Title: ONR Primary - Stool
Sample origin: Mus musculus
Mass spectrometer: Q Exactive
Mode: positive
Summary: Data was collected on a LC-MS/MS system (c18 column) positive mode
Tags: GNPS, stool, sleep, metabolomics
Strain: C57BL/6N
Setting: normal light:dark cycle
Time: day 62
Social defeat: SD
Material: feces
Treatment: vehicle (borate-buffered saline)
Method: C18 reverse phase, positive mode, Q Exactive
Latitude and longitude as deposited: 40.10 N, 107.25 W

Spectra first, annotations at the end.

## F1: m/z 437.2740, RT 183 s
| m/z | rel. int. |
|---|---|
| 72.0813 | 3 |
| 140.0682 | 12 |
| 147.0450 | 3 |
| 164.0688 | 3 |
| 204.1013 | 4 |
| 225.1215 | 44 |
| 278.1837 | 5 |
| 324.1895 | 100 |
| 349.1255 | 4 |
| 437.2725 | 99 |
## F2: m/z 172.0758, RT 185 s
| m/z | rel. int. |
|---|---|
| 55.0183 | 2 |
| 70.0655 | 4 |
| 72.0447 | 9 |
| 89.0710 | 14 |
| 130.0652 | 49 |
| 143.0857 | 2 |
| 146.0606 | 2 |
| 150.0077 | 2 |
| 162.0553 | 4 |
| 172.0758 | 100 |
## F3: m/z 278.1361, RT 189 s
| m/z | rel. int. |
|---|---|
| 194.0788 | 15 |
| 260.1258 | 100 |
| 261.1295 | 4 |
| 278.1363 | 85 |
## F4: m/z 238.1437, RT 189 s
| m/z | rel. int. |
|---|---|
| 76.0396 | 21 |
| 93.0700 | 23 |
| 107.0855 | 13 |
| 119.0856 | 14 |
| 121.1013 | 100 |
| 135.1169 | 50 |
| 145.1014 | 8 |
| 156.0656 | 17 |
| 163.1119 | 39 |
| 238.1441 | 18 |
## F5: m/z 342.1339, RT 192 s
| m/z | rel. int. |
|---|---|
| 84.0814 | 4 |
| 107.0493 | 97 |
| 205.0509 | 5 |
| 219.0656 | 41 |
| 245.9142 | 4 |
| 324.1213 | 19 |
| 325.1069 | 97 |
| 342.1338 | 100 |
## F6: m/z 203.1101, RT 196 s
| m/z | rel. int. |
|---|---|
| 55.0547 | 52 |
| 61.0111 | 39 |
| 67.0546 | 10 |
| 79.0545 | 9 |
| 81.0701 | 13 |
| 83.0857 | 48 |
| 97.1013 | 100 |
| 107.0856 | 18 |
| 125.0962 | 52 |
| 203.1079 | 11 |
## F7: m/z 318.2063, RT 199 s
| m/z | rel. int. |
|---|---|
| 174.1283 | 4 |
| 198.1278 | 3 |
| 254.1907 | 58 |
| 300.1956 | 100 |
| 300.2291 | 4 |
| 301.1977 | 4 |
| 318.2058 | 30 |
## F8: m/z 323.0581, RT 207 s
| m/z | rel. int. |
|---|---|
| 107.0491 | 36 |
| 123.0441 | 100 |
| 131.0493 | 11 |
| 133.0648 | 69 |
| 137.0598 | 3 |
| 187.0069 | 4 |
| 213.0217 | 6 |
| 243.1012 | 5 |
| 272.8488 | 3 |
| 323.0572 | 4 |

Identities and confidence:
F1 (437.2740): C20H38N4NaO5+; most likely C20H38N4O5 as [M+Na]+. No structure assigned. Class: Polypeptides.
Peaks:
  140.0682: C5H11NNaO2+
  225.1215: C9H18N2NaO3+
  278.1837: C13H25N3NaO2+
  324.1895: C14H27N3NaO4+
  437.2725: C20H38N4NaO5+ precursor
F2 (172.0758): Ion formula C11H10NO+; adduct and structure open.
Peaks:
  72.0447: C3H6NO+
  130.0652: C9H8N+
  172.0758: C11H10NO+ precursor
Possible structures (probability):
  30% Indole-3-propionic acid, O=C(O)CCc1c[nH]c2ccccc12 as [M+H-H2O]+
  7% 2H-[1,3]oxazino[3,2-a]indole, C1=Cn2c(cc3ccccc32)OC1 as [M+H]+
  3% 3-(1H-indol-3-yl)prop-1-en-1-one, O=C=CCc1c[nH]c2ccccc12 as [M+H]+
  60% none of these
F3 (278.1361): Ion formula C13H21NNaO4+; adduct and structure open.
Peaks:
  194.0788: C8H13NNaO3+
  260.1258: C13H19NNaO3+
  278.1363: C13H21NNaO4+ precursor
F4 (238.1437): Ion formula C13H20NO3+; adduct and structure open. Class: Carboxylic acids and derivatives.
Peaks:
  76.0396: C2H6NO2+
  93.0700: C7H9+
  107.0855: C8H11+
  119.0856: C9H11+
  121.1013: C9H13+
  135.1169: C10H15+
  145.1014: C11H13+
  156.0656: C7H10NO3+
  163.1119: C11H15O+
  238.1441: C13H20NO3+ precursor
F5 (342.1339): Ion formula C19H20NO5+; adduct and structure open.
Peaks:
  107.0493: C7H7O+
  219.0656: C12H11O4+
  325.1069: C19H17O5+
  342.1338: C19H20NO5+ precursor
F6 (203.1101): Ion formula C10H19O2S+; adduct and structure open.
Peaks:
  55.0547: C4H7+
  61.0111: C2H5S+
  67.0546: C5H7+
  79.0545: C6H7+
  81.0701: C6H9+
  83.0857: C6H11+
  97.1013: C7H13+
  107.0856: C8H11+
  125.0962: C8H13O+
  203.1079: C10H19O2S+ precursor
F7 (318.2063): Ion formula C19H28NO3+; adduct and structure open.
Peaks:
  254.1907: C18H24N+
  300.1956: C19H26NO2+
  318.2058: C19H28NO3+ precursor
F8 (323.0581): C15H15O6S+; most likely C15H14O6S as [M+H]+. No structure assigned.
Peaks:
  107.0491: C7H7O+
  123.0441: C7H7O2+
  131.0493: C9H7O+
  133.0648: C9H9O+
  187.0069: C7H7O4S+
  213.0217: C9H9O4S+
  243.1012: C15H15O3+
  323.0572: C15H15O6S+ precursor
Possible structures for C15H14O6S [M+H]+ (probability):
  31% O=S(=O)(O)Oc1ccc(C2COc3cc(O)ccc3C2)cc1
  69% none of these
